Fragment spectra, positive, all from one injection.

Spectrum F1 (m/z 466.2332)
strong (>30%): 114.0662 [C4H8N3O+] 295.1433 [C18H19N2O2+ (C8H13NO3 lost)] 420.2287 [C25H30N3O3+ (CH2O2 lost)]
medium (5-30%): 57.0704 [C4H9+] 69.0702 [C5H9+] 81.0700 [C6H9+] 83.0856 [C6H11+] 95.0856 [C7H11+] 109.1011 [C8H13+] 123.1168 [C9H15+] 126.0912 [C7H12NO+] 227.2002 249.1401 251.1535 [C17H19N2+] 253.2529 273.2052 421.2306 466.2320 [C26H32N3O5+ (precursor)]
Call: Likely formula C26H31N3O5 ([M+H]+, ion C26H32N3O5+). Retention time: 291 s.

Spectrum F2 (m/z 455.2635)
strong (>30%): 69.0699 [C5H9+] 81.0699 [C6H9+] 93.0698 [C7H9+] 95.0854 [C7H11+] 105.0698 [C8H9+] 107.0855 [C8H11+] 109.1011 [C8H13+] 119.0856 [C9H11+] 121.1011 [C9H13+] 133.1010 [C10H13+] 135.1169 [C10H15+] 147.1167 [C11H15+] 159.1172 [C12H15+] 161.1325 [C12H17+] 187.1482 [C14H19+] 203.1792 [C15H23+] 243.2104 [C18H27+] 279.1913
Call: Ion formula C24H39O8+; adduct and structure open. Retention time: 292 s.

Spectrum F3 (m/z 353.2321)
strong (>30%): 81.0700 [C6H9+] 85.0284 [C4H5O2+] 93.0697 [C7H9+] 95.0854 [C7H11+] 107.0855 [C8H11+] 109.1012 [C8H13+] 119.0854 [C9H11+] 121.1011 [C9H13+] 123.1168 [C9H15+] 127.0390 [C6H7O3+] 133.1011 [C10H13+] 135.1171 [C10H15+] 149.1323 [C11H17+] 203.1795 [C15H23+ (C5H10O5 lost)]
medium (5-30%): 69.0702 [C5H9+] 105.0699 [C8H9+] 147.1167 [C11H15+] 159.1168 [C12H15+ (C8H18O5 lost)]
Call: Likely formula C20H32O5 ([M+H]+, ion C20H33O5+). Retention time: 284 s.

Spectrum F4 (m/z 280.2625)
strong (>30%): 60.0448 [C2H6NO+] 67.0545 [C5H7+] 69.0701 [C5H9+] 81.0699 [C6H9+ (C12H25NO lost)] 83.0855 [C6H11+ (C12H23NO lost)] 95.0854 [C7H11+ (C11H23NO lost)] 97.1011 [C7H13+ (C11H21NO lost)] 109.1011 [C8H13+ (C10H21NO lost)] 123.1166 [C9H15+ (C9H19NO lost)] 238.2527 [C16H32N+ (C2H2O lost)] 280.2625 [C18H34NO+ (precursor)]
medium (5-30%): 55.0547 [C4H7+] 72.0447 [C3H6NO+] 137.1324 [C10H17+ (C8H17NO lost)] 142.1591 [C9H20N+ (C9H14O lost)] 182.1901 [C12H24N+ (C6H10O lost)] 184.1692 [C11H22NO+ (C7H12 lost)] 198.1849 [C12H24NO+ (C6H10 lost)]
Call: Likely formula C18H33NO ([M+H]+, ion C18H34NO+). Retention time: 288 s.

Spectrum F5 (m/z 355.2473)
strong (>30%): 81.0701 [C6H9+] 85.0284 [C4H5O2+] 93.0697 [C7H9+] 95.0854 [C7H11+] 105.0698 [C8H9+] 107.0855 [C8H11+] 109.1011 [C8H13+] 119.0853 [C9H11+] 121.1011 [C9H13+] 133.1010 [C10H13+] 135.1166 [C10H15+] 145.1011 [C11H13+] 147.1168 [C11H15+] 161.1323 [C12H17+ (C8H18O5 lost)] 175.1485 [C13H19+ (C7H16O5 lost)] 189.1282 [C13H17O+ (C7H18O4 lost)] 207.1377 [C13H19O2+ (C7H16O3 lost)] 301.2155 [C20H29O2+ (3 H2O lost)]
Call: Likely formula C20H34O5 ([M+H]+, ion C20H35O5+). Retention time: 286 s.

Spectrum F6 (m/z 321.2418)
strong (>30%): 62.0605 81.0701 [C6H9+] 83.0856 [C6H11+] 93.0698 [C7H9+] 95.0855 [C7H11+] 105.0699 [C8H9+] 107.0855 [C8H11+] 109.1010 [C8H13+] 119.0851 [C9H11+] 121.1011 [C9H13+] 123.1166 [C9H15+ (C11H18O3 lost)] 135.1170 [C10H15+ (C10H18O3 lost)] 147.1166 [C11H15+ (C9H18O3 lost)] 163.1117 [C11H15O+ (C9H18O2 lost)] 196.1328 303.2306 [C20H31O2+ (H2O lost)]
medium (5-30%): 69.0701 [C5H9+] 133.1008 [C10H13+ (C10H20O3 lost)]
Call: Ion formula C20H33O3+; adduct and structure open. Retention time: 284 s.

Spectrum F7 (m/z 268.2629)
strong (>30%): 226.2529 [C15H32N+ (C2H2O lost)] 268.2631 [C17H34NO+ (precursor)]
medium (5-30%): 55.0547 [C4H7+] 57.0703 [C4H9+] 60.0448 [C2H6NO+] 69.0702 [C5H9+ (C12H25NO lost)] 71.0857 [C5H11+ (C12H23NO lost)] 72.0446 [C3H6NO+ (C14H28 lost)] 83.0856 [C6H11+ (C11H23NO lost)] 85.0284 85.1012 [C6H13+ (C11H21NO lost)] 97.1012 [C7H13+ (C10H21NO lost)] 111.1167 [C8H15+ (C9H19NO lost)] 170.1904 [C11H24N+ (C6H10O lost)] 198.1851 [C12H24NO+ (C5H10 lost)] 212.2011 [C13H26NO+ (C4H8 lost)] 227.2560
weak (<5%): 184.1696 [C11H22NO+ (C6H12 lost)]
Call: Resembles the [M+H-H2O]+ spectrum of N-(10-hydroxy-10-methylundecyl)acetamide (CC(=O)NCCCCCCCCCC(C)(C)O, m/z 226.2165); the precursor differs by +C3H6. 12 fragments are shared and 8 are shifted. That gives C17H34NO+. Retention time: 283 s.

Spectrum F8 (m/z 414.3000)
strong (>30%): 76.0395 [C2H6NO2+] 158.0811 [C7H12NO3+] 201.1636 [C15H21+] 215.1794 [C16H23+ (C10H17NO3 lost)] 321.2572 [C24H33+ (C2H7NO3 lost)] 339.2682 [C24H35O+ (C2H5NO2 lost)] 414.3000 [C26H40NO3+ (precursor)]
medium (5-30%): 81.0699 [C6H9+] 95.0854 [C7H11+] 107.0854 [C8H11+] 109.1011 [C8H13+] 121.1011 [C9H13+] 133.1010 [C10H13+] 135.1167 [C10H15+] 147.1167 [C11H15+] 149.1324 [C11H17+] 159.1168 [C12H15+] 161.1324 [C12H17+]
Call: Ion formula C26H40NO3+; adduct and structure open. Class: Steroids and steroid derivatives. Retention time: 286 s.

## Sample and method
Organism: Homo sapiens
Mass spectrometer: Q Exactive
Study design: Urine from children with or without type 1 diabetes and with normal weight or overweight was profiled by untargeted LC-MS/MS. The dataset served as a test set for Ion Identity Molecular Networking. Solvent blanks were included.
Sample metadata: material: urine; clinical group: no diabetes, overweight; method: C18 RP-UHPLC, positive mode, Q Exactive
Dataset: IIN - Seed Urine Data
